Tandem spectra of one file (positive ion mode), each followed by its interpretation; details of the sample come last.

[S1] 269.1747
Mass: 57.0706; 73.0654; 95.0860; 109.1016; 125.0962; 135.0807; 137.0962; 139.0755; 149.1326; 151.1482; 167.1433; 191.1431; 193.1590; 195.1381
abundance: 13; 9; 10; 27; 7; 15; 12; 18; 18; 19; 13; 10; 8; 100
annotation: C4H9+; C4H9O+ loss of C11H16O3; C7H11+ loss of C8H14O4; C8H13+ loss of C7H12O4; C8H13O+ loss of C7H12O3; C9H11O+ loss of C6H14O3; C9H13O+ loss of C6H12O3; C8H11O2+ loss of C7H14O2; C11H17+ loss of C4H8O4; C11H19+ loss of C4H6O4; C11H19O+ loss of C4H6O3; C13H19O+ loss of C2H6O3; C13H21O+ loss of C2H4O3; C12H19O2+ loss of C3H6O2
Interpretation: Ion C15H25O4+, likely [M+H]+ of C15H24O4; structure open. Confidence 0.91. RT 9.4 min.

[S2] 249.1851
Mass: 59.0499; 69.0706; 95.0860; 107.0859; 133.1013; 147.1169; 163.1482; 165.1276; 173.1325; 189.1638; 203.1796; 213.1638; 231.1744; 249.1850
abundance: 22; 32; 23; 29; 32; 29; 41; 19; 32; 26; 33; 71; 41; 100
annotation: C3H7O+ loss of C13H18O; C5H9+ loss of C11H16O2; C7H11+ loss of C9H14O2; C8H11+ loss of C8H14O2; C10H13+ loss of C6H12O2; C11H15+ loss of C5H10O2; C12H19+ loss of C4H6O2; C11H17O+ loss of C5H8O; C13H17+ loss of C3H8O2; C14H21+ loss of C2H4O2; C15H23+ loss of CH2O2; C16H21+ loss of 2 H2O; C16H23O+ loss of H2O; precursor
Interpretation: Ion formula C16H25O2+; adduct and structure open. Confidence 1.00. RT 9.5 min.

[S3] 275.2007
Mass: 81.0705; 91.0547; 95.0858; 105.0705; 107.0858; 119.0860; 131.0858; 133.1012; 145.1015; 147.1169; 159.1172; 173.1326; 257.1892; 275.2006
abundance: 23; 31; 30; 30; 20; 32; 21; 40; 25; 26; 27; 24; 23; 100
annotation: C6H9+ loss of C12H18O2; C7H7+ loss of C11H20O2; C7H11+ loss of C11H16O2; C8H9+ loss of C10H18O2; C8H11+ loss of C10H16O2; C9H11+ loss of C9H16O2; C10H11+ loss of C8H16O2; C10H13+ loss of C8H14O2; C11H13+ loss of C7H14O2; C11H15+ loss of C7H12O2; C12H15+ loss of C6H12O2; C13H17+ loss of C5H10O2; -; precursor
Interpretation: Ion formula C18H27O2+; adduct and structure open. Likely class: Fatty Acyls. Confidence 1.00. RT 9.5 min.

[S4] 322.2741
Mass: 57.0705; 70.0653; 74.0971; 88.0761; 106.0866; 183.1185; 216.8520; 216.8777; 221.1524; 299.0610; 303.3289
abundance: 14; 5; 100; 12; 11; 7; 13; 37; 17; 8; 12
annotation: C4H9+; C4H8N+; C4H12N+; C4H10NO+; C4H12NO2+; -; -; -; -; -; -
Interpretation: Ion formula C20H36NO2+; adduct and structure open. Confidence 1.00. RT 9.5 min.

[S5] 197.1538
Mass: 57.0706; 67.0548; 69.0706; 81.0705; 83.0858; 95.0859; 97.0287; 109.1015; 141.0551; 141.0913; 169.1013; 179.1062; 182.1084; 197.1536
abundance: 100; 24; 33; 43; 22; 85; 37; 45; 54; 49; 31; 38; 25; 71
annotation: C4H9+ loss of C8H12O2; C5H7+ loss of C7H14O2; C5H9+ loss of C7H12O2; C6H9+ loss of C6H12O2; C6H11+ loss of C6H10O2; C7H11+ loss of C5H10O2; C5H5O2+ loss of C7H16; C8H13+ loss of C4H8O2; -; C8H13O2+ loss of C4H8; -; -; -; precursor
Interpretation: Ion formula C12H21O2+; adduct and structure open. Confidence 1.00. RT 9.5 min.

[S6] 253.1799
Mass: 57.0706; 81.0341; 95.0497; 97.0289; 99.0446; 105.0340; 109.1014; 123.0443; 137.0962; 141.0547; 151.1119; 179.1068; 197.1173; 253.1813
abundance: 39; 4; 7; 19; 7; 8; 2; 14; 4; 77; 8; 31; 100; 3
annotation: C4H9+ loss of C11H16O3; C5H5O+ loss of C10H20O2; C6H7O+ loss of C9H18O2; C5H5O2+ loss of C10H20O; C5H7O2+ loss of C10H18O; C7H5O+ loss of C8H20O2; -; C7H7O2+ loss of C8H18O; -; C7H9O3+ loss of C8H16; C10H15O+ loss of C5H10O2; C11H15O2+ loss of C4H10O; C11H17O3+ loss of C4H8; precursor
Interpretation: Ion C15H25O3+, likely [M+H]+ of C15H24O3; structure open. Confidence 0.95. RT 9.5 min.
Possible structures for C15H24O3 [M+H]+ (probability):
  5,7-ditert-butyl-8-oxabicyclo[3.2.1]octane-3,6-dione, CC(C)(C)C1C(=O)C2(C(C)(C)C)CC(=O)CC1O2: 0.09
  CC(C)(C)CC(=O)C=CC=CC(=O)OC(C)(C)C (in silico): 0.04
  something else: 0.87

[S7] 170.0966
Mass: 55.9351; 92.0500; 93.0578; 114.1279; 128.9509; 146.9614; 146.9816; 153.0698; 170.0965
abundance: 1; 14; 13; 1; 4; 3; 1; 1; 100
annotation: -; C6H6N+ loss of C6H6; C6H7N+•; -; -; -; -; C12H9+ loss of NH3; precursor
Interpretation: Ion formula C12H12N+; adduct and structure open. Likely class: Benzene and substituted derivatives. Confidence 1.00. RT 9.5 min.

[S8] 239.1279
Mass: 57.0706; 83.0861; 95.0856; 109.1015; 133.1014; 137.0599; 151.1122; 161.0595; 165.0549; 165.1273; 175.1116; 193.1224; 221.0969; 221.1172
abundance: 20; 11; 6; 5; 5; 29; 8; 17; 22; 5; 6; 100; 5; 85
annotation: C4H9+ loss of C9H10O4; C6H11+ loss of C7H8O4; C7H11+ loss of C6H8O4; C8H13+ loss of C5H6O4; C10H13+ loss of C3H6O4; C8H9O2+ loss of C5H10O2; C10H15O+ loss of C3H4O3; C10H9O2+ loss of C3H10O2; C9H9O3+ loss of C4H10O; C11H17O+ loss of C2H2O3; C12H15O+ loss of CH2O2 + H2O; C12H17O2+ loss of CH2O2; -; C13H17O3+ loss of H2O
Interpretation: Ion C13H19O4+, likely [M+H]+ of C13H18O4; structure open. Confidence 0.98. RT 9.5 min.

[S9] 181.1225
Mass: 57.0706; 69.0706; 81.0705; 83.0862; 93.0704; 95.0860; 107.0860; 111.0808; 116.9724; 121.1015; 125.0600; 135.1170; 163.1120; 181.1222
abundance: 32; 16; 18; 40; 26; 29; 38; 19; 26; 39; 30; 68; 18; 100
annotation: C4H9+ loss of C7H8O2; C5H9+ loss of C6H8O2; C6H9+ loss of C5H8O2; C6H11+ loss of C5H6O2; C7H9+ loss of C4H8O2; C7H11+ loss of C4H6O2; C8H11+ loss of C3H6O2; C7H11O+ loss of C4H6O; -; C9H13+ loss of C2H4O2; C7H9O2+ loss of C4H8; C10H15+ loss of CH2O2; C11H15O+ loss of H2O; precursor
Interpretation: Ion C11H17O2+, likely [M+H]+ of C11H16O2; structure open. Confidence 0.99. RT 9.5 min.

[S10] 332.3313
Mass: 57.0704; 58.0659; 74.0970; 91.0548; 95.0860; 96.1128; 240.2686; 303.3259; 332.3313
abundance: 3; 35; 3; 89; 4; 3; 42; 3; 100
annotation: -; C3H8N+; -; C7H7+; C7H11+; -; C16H34N+ loss of C7H8; -; precursor
Interpretation: [M]+ of C23H42N: Benzyl-dimethyl-tetradecylammonium, CCCCCCCCCCCCCC[N+](C)(C)Cc1ccccc1, or an isomer much like it. Likely class: Benzene and substituted derivatives. Confidence 0.96. RT 9.5 min.
Possible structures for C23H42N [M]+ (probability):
  Benzyl-dimethyl-tetradecylammonium, CCCCCCCCCCCCCC[N+](C)(C)Cc1ccccc1: 0.96
  something else: 0.04

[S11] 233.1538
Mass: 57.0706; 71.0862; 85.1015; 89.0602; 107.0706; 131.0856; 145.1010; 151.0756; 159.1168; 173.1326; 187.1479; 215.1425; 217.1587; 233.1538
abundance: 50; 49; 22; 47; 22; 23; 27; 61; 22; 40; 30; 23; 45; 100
annotation: C4H9+ loss of C11H12O2; C5H11+ loss of C10H10O2; C6H13+ loss of C9H8O2; -; -; C10H11+ loss of C5H10O2; C11H13+ loss of C4H8O2; C9H11O2+ loss of C6H10; C12H15+ loss of C3H6O2; C13H17+ loss of C2H4O2; C14H19+ loss of CH2O2; -; -; precursor
Interpretation: Ion formula C15H21O2+; adduct and structure open. Confidence 1.00. RT 9.5 min.

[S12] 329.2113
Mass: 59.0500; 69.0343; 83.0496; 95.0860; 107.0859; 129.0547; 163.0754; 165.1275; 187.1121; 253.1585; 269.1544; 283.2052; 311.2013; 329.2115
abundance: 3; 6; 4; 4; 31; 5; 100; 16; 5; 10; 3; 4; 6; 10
annotation: -; C4H5O+; -; -; C8H11+; C6H9O3+; C10H11O2+ loss of C11H18O; C11H17O+ loss of C10H12O2; C13H15O+ loss of C8H14O2; -; -; -; C21H27O2+ loss of H2O; precursor
Interpretation: Ion formula C21H29O3+; adduct and structure open. Confidence 1.00. RT 9.6 min.

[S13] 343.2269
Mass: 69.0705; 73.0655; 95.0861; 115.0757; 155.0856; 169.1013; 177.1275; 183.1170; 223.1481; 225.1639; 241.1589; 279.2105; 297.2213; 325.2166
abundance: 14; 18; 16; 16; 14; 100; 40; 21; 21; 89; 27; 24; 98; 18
annotation: C5H9+; C4H9O+; C7H11+; C6H11O2+; C12H11+ loss of C10H20O3; C13H13+ loss of C9H18O3; C12H17O+ loss of C10H14O2; C14H15+ loss of C8H16O3; C17H19+ loss of C5H12O3; C17H21+ loss of C5H10O3; C17H21O+ loss of C5H10O2; -; -; C22H29O2+ loss of H2O
Interpretation: Ion formula C22H31O3+; adduct and structure open. Confidence 1.00. RT 9.6 min.

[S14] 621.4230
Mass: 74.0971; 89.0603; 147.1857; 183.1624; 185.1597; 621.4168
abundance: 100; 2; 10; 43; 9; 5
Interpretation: Unknown. RT 9.6 min.

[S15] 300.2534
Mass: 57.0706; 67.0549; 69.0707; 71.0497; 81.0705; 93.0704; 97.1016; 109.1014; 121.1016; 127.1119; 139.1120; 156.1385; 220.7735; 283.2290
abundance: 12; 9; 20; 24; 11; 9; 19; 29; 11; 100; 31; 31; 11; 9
annotation: C4H9+; C5H7+; C5H9+; C4H7O+; C6H9+; C7H9+; C7H13+; C8H13+ loss of C9H21NO3; C9H13+ loss of C8H21NO3; C8H15O+ loss of C9H19NO2; C9H15O+ loss of C8H19NO2; C9H18NO+ loss of C8H16O2; -; -
Interpretation: Ion formula C17H34NO3+; adduct and structure open. Confidence 1.00. RT 9.6 min.

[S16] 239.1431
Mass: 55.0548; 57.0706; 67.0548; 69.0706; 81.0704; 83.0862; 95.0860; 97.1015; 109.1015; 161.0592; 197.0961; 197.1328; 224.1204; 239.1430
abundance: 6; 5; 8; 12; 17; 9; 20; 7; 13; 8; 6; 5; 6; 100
annotation: C4H7+ loss of C13H12O; C4H9+ loss of C13H10O; C5H7+ loss of C12H12O; C5H9+ loss of C12H10O; C6H9+ loss of C11H10O; C6H11+ loss of C11H8O; C7H11+ loss of C10H8O; C7H13+ loss of C10H6O; C8H13+ loss of C9H6O; -; C14H13O+ loss of C3H6; C15H17+ loss of C2H2O; C16H16O+•; precursor
Interpretation: Ion formula C17H19O+; adduct and structure open. Confidence 0.98. RT 9.6 min.

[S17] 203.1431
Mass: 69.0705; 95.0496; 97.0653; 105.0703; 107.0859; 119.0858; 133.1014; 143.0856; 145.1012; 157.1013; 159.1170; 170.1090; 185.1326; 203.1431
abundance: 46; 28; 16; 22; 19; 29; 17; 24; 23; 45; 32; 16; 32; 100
annotation: C5H9+ loss of C9H10O; C6H7O+ loss of C8H12; C6H9O+ loss of C8H10; C8H9+ loss of C6H10O; C8H11+ loss of C6H8O; C9H11+ loss of C5H8O; C10H13+ loss of C4H6O; C11H11+ loss of C3H8O; C11H13+ loss of C3H6O; C12H13+ loss of C2H6O; C12H15+ loss of C2H4O; C13H14+•; C14H17+ loss of H2O; precursor
Interpretation: Ion formula C14H19O+; adduct and structure open. Confidence 1.00. RT 9.7 min.

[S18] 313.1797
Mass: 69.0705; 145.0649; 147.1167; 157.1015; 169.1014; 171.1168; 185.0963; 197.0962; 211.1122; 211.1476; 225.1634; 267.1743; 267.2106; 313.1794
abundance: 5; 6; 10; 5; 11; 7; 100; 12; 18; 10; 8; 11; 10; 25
annotation: C5H9+; C10H9O+ loss of C10H16O2; C11H15+ loss of C9H10O3; C12H13+ loss of C8H12O3; C13H13+ loss of C7H12O3; C13H15+ loss of C7H10O3; C13H13O+ loss of C7H12O2; C14H13O+ loss of C6H12O2; C15H15O+ loss of C5H10O2; -; -; -; -; precursor
Interpretation: Ion formula C20H25O3+; adduct and structure open. Confidence 1.00. RT 9.7 min.

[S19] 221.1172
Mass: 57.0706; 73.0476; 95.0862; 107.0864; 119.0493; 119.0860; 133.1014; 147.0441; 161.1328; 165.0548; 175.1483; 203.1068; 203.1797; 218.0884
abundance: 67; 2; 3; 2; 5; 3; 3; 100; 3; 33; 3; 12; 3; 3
annotation: C4H9+ loss of C9H8O3; -; -; -; C8H7O+ loss of C5H10O2; -; -; C9H7O2+ loss of C4H10O; -; C9H9O3+ loss of C4H8; -; C13H15O2+ loss of H2O; -; -
Interpretation: Ion C13H17O3+, likely [M+H]+ of C13H16O3; structure open. Likely class: Cinnamic acids and derivatives. Confidence 0.98. RT 9.7 min.
Possible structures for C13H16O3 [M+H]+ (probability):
  3-(3-tert-butyl-4-hydroxyphenyl)prop-2-enoic acid, CC(C)(C)c1cc(C=CC(=O)O)ccc1O: 0.47
  3-(4-butoxyphenyl)prop-2-enoic acid, CCCCOc1ccc(C=CC(=O)O)cc1: 0.06
  3-(5-tert-butyl-2-hydroxyphenyl)prop-2-enoic acid, CC(C)(C)c1ccc(O)c(C=CC(=O)O)c1: 0.05
  3-[4-(2-methylpropoxy)phenyl]prop-2-enoic acid, CC(C)COc1ccc(C=CC(=O)O)cc1: 0.04
  something else: 0.38

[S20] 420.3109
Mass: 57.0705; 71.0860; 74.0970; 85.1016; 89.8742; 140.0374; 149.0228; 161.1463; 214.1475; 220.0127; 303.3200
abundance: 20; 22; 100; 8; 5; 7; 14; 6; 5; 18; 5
annotation: C4H9+; C5H11+; C4H12N+; C6H13+; -; -; -; -; -; -; -
Interpretation: Ion formula C25H42NO4+; adduct and structure open. Confidence 0.98. RT 9.7 min.

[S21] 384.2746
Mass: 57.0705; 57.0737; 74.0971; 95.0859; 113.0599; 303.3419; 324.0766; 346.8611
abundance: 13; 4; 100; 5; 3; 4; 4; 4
annotation: C4H9+; -; C4H12N+; C7H11+; -; -; -; -
Interpretation: Ion formula C21H38NO5+; adduct and structure open. Confidence 0.99. RT 9.7 min.

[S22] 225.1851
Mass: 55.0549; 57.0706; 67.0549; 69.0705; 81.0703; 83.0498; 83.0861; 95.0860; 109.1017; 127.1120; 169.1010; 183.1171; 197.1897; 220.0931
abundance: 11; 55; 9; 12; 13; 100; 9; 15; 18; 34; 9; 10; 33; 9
annotation: C4H7+ loss of C10H18O2; C4H9+ loss of C10H16O2; C5H7+ loss of C9H18O2; C5H9+ loss of C9H16O2; C6H9+ loss of C8H16O2; C5H7O+ loss of C9H18O; C6H11+ loss of C8H14O2; C7H11+ loss of C7H14O2; C8H13+ loss of C6H12O2; C8H15O+ loss of C6H10O; -; -; C13H25O+ loss of CO; -
Interpretation: Ion formula C14H25O2+; adduct and structure open. Confidence 1.00. RT 9.8 min.

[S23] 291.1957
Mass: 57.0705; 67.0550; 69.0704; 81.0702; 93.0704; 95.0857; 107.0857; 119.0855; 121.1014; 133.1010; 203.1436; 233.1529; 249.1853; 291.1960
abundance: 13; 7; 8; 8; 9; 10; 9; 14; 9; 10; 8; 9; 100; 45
annotation: C4H9+; C5H7+; C5H9+; C6H9+; C7H9+ loss of C11H18O3; C7H11+ loss of C11H16O3; C8H11+ loss of C10H16O3; C9H11+ loss of C9H16O3; C9H13+ loss of C9H14O3; C10H13+ loss of C8H14O3; C14H19O+ loss of C4H8O2; -; C16H25O2+ loss of C2H2O; precursor
Interpretation: Ion formula C18H27O3+; adduct and structure open. Confidence 0.99. RT 9.8 min.

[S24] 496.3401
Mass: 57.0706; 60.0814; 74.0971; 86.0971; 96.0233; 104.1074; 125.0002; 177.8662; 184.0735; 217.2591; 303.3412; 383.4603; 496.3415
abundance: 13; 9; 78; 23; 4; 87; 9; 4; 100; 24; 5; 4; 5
annotation: C4H9+; C3H10N+; C4H12N+; C5H12N+; -; C5H14NO+; C2H6O4P+; -; C5H15NO4P+; -; -; -; precursor
Interpretation: Level 3: LPC 16:0 | C24H50NO7P | [M+H]+. RT 9.8 min.

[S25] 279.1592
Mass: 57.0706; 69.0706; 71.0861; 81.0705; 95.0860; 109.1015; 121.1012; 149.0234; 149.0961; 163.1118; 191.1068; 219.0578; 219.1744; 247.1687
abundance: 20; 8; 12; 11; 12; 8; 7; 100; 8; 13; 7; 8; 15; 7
annotation: C4H9+; C5H9+; C5H11+; C6H9+ loss of C10H14O4; C7H11+ loss of C9H12O4; C8H13+ loss of C8H10O4; C9H13+ loss of C7H10O4; C8H5O3+ loss of C8H18O; C10H13O+ loss of C6H10O3; C11H15O+ loss of C5H8O3; C12H15O2+ loss of C4H8O2; -; -; -
Interpretation: Ion C16H23O4+, likely [M+H]+ of C16H22O4; structure open. Likely class: Benzene and substituted derivatives. Confidence 1.00. RT 9.8 min.
Possible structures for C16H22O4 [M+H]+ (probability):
  Dibutyl phthalate, CCCCOC(=O)c1ccccc1C(=O)OCCCC: 0.27
  MEHP, CCCCC(CC)COC(=O)c1ccccc1C(=O)O: 0.17
  Diisobutyl phthalate, CC(C)COC(=O)c1ccccc1C(=O)OCC(C)C: 0.10
  Octyl hydrogen phthalate, CCCCCCCCOC(=O)c1ccccc1C(=O)O: 0.04
  something else: 0.42

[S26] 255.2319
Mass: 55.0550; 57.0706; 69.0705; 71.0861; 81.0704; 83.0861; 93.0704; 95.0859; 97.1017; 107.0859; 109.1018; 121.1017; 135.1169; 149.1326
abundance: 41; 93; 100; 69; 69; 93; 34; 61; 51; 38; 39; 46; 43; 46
annotation: C4H7+; C4H9+ loss of C12H22O2; C5H9+ loss of C11H22O2; C5H11+ loss of C11H20O2; C6H9+ loss of C10H22O2; C6H11+ loss of C10H20O2; C7H9+ loss of C9H22O2; C7H11+ loss of C9H20O2; C7H13+ loss of C9H18O2; C8H11+ loss of C8H20O2; C8H13+ loss of C8H18O2; C9H13+ loss of C7H18O2; C10H15+ loss of C6H16O2; -
Interpretation: Ion formula C16H31O2+; adduct and structure open. Likely class: Fatty Acyls. Confidence 1.00. RT 9.8 min.

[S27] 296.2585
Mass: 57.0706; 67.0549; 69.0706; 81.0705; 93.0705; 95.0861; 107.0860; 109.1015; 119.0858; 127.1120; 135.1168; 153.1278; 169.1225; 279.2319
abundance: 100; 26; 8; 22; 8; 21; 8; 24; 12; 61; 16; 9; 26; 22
annotation: C4H9+; C5H7+; C5H9+; C6H9+; C7H9+; C7H11+; C8H11+ loss of C10H23NO2; C8H13+ loss of C10H21NO2; C9H11+ loss of C9H23NO2; C8H15O+ loss of C10H19NO; C10H15+ loss of C8H19NO2; C10H17O+ loss of C8H17NO; C10H17O2+ loss of C8H17N; C18H31O2+ loss of NH3
Interpretation: Ion formula C18H34NO2+; adduct and structure open. Confidence 0.99. RT 9.9 min.

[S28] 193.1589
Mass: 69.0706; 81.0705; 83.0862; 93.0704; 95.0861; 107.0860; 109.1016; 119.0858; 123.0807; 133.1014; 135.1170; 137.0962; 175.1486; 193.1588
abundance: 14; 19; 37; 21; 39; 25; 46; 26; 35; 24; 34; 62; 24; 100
annotation: C5H9+ loss of C8H12O; C6H9+ loss of C7H12O; C6H11+ loss of C7H10O; C7H9+ loss of C6H12O; C7H11+ loss of C6H10O; C8H11+ loss of C5H10O; C8H13+ loss of C5H8O; C9H11+ loss of C4H10O; C8H11O+ loss of C5H10; C10H13+ loss of C3H8O; C10H15+ loss of C3H6O; C9H13O+ loss of C4H8; C13H19+ loss of H2O; precursor
Interpretation: Ion C13H21O+, likely [M+H]+ of C13H20O; structure open. Confidence 0.80. RT 9.9 min.
Possible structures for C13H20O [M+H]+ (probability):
  beta-ionone, CC(=O)C=CC1=C(C)CCCC1(C)C: 0.29
  2-methyl-3-(2,6,6-trimethylcyclohex-2-en-1-yl)prop-2-enal, CC(C=O)=CC1C(C)=CCCC1(C)C: 0.04
  3a,6-dimethyl-6a-propan-2-yl-3,4-dihydro-1H-pentalen-2-one, CC1=CCC2(C)CC(=O)CC12C(C)C: 0.04
  CC(C)=C1CCC2(C)CC(=O)CC12C: 0.03
  something else: 0.60

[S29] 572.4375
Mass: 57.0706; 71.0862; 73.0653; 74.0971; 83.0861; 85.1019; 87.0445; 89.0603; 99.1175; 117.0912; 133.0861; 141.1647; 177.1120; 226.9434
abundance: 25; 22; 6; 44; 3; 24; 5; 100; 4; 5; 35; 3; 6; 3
annotation: C4H9+; C5H11+; C4H9O+; -; -; C6H13+; C4H7O2+; C4H9O2+; C7H15+; C6H13O2+; C6H13O3+; -; C8H17O4+; -
Interpretation: Ion formula C28H62NO10+; adduct and structure open. Likely class: Organooxygen compounds. Confidence 1.00. RT 9.9 min.

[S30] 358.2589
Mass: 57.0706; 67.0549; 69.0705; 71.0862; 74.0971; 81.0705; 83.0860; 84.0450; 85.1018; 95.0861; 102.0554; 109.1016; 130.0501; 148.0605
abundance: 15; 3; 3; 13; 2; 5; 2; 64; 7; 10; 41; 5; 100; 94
annotation: -; -; -; -; -; C6H9+; C6H11+; C4H6NO+; C6H13+; C7H11+; C4H8NO2+; C8H13+; C5H8NO3+; C5H10NO4+
Interpretation: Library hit: CCCCCCCCCCCCCC(=O)NC(CCC(=O)O)C(=O)O; C19H35NO5; [M+H]+. The spectrum does not place double bonds or branches. RT 9.9 min.

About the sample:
Source given for the study: environmental samples
Instrument: Q Exactive HF
Preparation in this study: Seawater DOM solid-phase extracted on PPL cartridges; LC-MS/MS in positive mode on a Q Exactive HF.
Method: LC-MS/MS positive mode, Q Exactive HF
Extract: PPL solid-phase extraction
Material: seawater dissolved organic matter
Setting: incubation experiment E1
Data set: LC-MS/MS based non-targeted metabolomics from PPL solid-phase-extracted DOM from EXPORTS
